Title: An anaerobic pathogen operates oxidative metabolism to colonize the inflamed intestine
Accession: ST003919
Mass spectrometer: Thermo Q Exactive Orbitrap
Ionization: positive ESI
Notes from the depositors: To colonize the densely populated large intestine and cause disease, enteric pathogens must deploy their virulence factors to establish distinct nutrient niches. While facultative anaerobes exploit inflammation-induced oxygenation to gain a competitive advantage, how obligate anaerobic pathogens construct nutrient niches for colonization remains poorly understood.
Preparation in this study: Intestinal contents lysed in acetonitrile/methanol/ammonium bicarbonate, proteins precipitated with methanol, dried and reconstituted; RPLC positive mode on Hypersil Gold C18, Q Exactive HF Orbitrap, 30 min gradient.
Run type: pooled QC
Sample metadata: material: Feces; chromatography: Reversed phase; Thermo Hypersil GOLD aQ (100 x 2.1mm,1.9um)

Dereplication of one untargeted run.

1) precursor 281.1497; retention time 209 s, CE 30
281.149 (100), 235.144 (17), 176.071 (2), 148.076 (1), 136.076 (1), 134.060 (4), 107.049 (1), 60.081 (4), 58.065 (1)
Ion formula probably C14H21N2O4+.
Peak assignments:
- 58.065 C3H8N+
- 60.081 C3H10N+
- 107.049 C7H7O+
- 134.060 C8H8NO+
- 136.076 C8H10NO+
- 176.071 C10H10NO2+
- 235.144 C13H19N2O2+
- 281.149 C14H21N2O4+ (precursor)
Ranked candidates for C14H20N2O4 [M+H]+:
- CCC(C)C(N=Cc1c(CO)cnc(C)c1O)C(=O)O 0.17
- Val-Tyr, CC(C)C(N)C(=O)NC(Cc1ccc(O)cc1)C(=O)O 0.03
- something else 0.80

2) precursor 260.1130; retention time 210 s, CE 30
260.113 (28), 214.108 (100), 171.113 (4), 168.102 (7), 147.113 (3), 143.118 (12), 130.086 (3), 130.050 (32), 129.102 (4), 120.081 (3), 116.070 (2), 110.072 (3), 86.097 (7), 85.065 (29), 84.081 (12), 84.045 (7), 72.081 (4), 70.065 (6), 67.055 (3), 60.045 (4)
C11H18NO6+; most likely C11H17NO6 as [M+H]+. No structure assigned.
Peak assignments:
- 60.045 C2H6NO+
- 70.065 C4H8N+
- 84.045 C4H6NO+
- 84.081 C5H10N+
- 85.065 C5H9O+
- 86.097 C5H12N+
- 130.050 C5H8NO3+
- 168.102 C9H14NO2+
- 214.108 C10H16NO4+
- 260.113 C11H18NO6+ (precursor)

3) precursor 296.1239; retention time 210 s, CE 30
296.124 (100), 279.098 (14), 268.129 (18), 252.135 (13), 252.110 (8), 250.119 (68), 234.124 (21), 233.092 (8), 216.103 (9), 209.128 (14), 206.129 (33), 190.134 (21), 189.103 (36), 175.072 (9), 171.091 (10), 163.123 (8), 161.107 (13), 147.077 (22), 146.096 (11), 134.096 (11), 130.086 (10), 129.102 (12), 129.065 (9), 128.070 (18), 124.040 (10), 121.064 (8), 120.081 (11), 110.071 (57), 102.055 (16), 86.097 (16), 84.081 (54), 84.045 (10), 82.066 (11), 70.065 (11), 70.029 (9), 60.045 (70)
C13H18N3O5+ fits the precursor and fragments; [M+H]+ of C13H17N3O5. Structure not assigned.
Peak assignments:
- 60.045 C2H6NO+
- 70.029 C3H4NO+
- 70.065 C4H8N+
- 82.066 C5H8N+
- 84.045 C4H6NO+
- 84.081 C5H10N+
- 86.097 C5H12N+
- 102.055 C4H8NO2+
- 110.071 C5H8N3+
- 120.081 C8H10N+
- 121.064 C8H9O+
- 124.040 C6H6NO2+
- 128.070 C6H10NO2+
- 129.065 C5H9N2O2+
- 129.102 C6H13N2O+
- 130.086 C6H12NO2+
- 134.096 C9H12N+
- 146.096 C10H12N+
- 147.077 C5H11N2O3+
- 161.107 C10H13N2+
- 163.123 C10H15N2+
- 171.091 C11H11N2+
- 175.072 C6H11N2O4+
- 189.103 C11H13N2O+
- 190.134 C11H16N3+
- 206.129 C11H16N3O+
- 209.128 C11H17N2O2+
- 233.092 C12H13N2O3+
- 234.124 C12H16N3O2+
- 250.119 C12H16N3O3+
- 252.135 C12H18N3O3+
- 268.129 C12H18N3O4+
- 279.098 C13H15N2O5+
- 296.124 C13H18N3O5+ (precursor)

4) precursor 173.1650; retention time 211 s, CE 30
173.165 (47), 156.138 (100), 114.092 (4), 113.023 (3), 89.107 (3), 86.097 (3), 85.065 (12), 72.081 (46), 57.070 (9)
C9H21N2O+; most likely C9H20N2O as [M+H]+. No structure assigned.
Peak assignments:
- 57.070 C4H9+
- 72.081 C4H10N+
- 85.065 C5H9O+
- 156.138 C9H18NO+
- 173.165 C9H21N2O+ (precursor)

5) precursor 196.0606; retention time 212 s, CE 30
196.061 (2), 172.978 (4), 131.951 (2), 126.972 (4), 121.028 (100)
Composition C9H10NO4+; not identified further.
Peak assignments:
- 121.028 C7H5O2+
- 196.061 C9H10NO4+ (precursor)
